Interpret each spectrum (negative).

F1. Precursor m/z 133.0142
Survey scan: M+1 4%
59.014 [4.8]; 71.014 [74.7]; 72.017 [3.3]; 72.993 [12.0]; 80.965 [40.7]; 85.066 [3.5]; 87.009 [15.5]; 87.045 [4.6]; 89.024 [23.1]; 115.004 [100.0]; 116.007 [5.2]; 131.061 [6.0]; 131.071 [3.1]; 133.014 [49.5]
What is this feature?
The ion is C4H5O5-. tR 0.2 min. Energy setting: 30.
Fragment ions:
- 133.014 C4H5O5- precursor
- 115.004 C4H3O4- loss of H2O
- 89.024 C3H5O3- loss of CO2
- 87.009 C3H3O3- loss of CH2O2
- 72.993 C2HO3- loss of C2H4O2
- 71.014 C3H3O2- loss of CH2O3
- 59.014 C2H3O2- loss of C2H2O3

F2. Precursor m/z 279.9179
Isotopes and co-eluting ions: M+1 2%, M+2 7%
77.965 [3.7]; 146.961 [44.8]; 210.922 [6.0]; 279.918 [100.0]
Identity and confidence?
Putatively 1,1,1-Trifluoro-N-((trifluoromethyl)sulfonyl)methanesulfonamide (C2HF6NO4S2, [M-H]-): O=S(=O)(NS(=O)(=O)C(F)(F)F)C(F)(F)F. tR 0.7 min. Energy setting: 30.

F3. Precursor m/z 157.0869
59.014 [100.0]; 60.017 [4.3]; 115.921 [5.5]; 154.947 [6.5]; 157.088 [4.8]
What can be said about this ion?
Ion C8H13O3-, likely [M-H]- of C8H14O3; structure open. tR 3.0 min. Energy setting: 30.
Fragment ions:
- 157.088 C8H13O3- precursor
- 59.014 C2H3O2- loss of C6H10O
Candidates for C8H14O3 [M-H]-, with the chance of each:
- 4-hydroxy-5-(2-methylpropyl)oxolan-2-one, CC(C)CC1OC(=O)CC1O, p=0.10
- Tetrahydro-4-hydroxy-6-propylpyran-2-one, CCCC1CC(O)CC(=O)O1, p=0.05
- CC1CCCC(O)CC(=O)O1, p=0.03
- other, p=0.82

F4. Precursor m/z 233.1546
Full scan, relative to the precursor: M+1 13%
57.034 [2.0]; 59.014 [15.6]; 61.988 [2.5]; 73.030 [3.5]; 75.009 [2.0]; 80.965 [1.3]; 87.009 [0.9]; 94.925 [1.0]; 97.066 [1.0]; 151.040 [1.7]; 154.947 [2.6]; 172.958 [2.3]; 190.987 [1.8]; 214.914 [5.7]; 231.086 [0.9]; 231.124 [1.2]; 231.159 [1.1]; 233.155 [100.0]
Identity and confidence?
The ion is C15H21O2-. tR 11.8 min. Energy setting: 30.
Fragment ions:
- 233.155 C15H21O2- precursor
- 97.066 C6H9O- loss of C9H12O
- 73.030 C3H5O2- loss of C12H16
- 59.014 C2H3O2- loss of C13H18
- 57.034 C3H5O- loss of C12H16O

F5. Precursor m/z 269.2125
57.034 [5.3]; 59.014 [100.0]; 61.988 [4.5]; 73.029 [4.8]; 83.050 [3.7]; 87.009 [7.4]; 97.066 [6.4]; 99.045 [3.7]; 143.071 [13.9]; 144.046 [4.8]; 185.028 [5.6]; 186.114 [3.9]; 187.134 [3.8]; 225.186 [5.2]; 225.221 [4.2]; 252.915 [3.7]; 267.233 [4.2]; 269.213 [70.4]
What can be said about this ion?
The ion is C16H29O3-. tR 12.1 min. Energy setting: 30.
Fragment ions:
- 269.213 C16H29O3- precursor
- 225.221 C15H29O- loss of CO2
- 225.186 C14H25O2- loss of C2H4O
- 143.071 C7H11O3- loss of C9H18
- 97.066 C6H9O- loss of C10H20O2
- 87.009 C3H3O3- loss of C13H26
- 73.029 C3H5O2- loss of C13H24O
- 59.014 C2H3O2-
- 57.034 C3H5O-

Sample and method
Instrument: Thermo Q Exactive Orbitrap
Study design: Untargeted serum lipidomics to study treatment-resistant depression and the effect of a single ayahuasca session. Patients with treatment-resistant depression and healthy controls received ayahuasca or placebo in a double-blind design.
Run type: blank
Data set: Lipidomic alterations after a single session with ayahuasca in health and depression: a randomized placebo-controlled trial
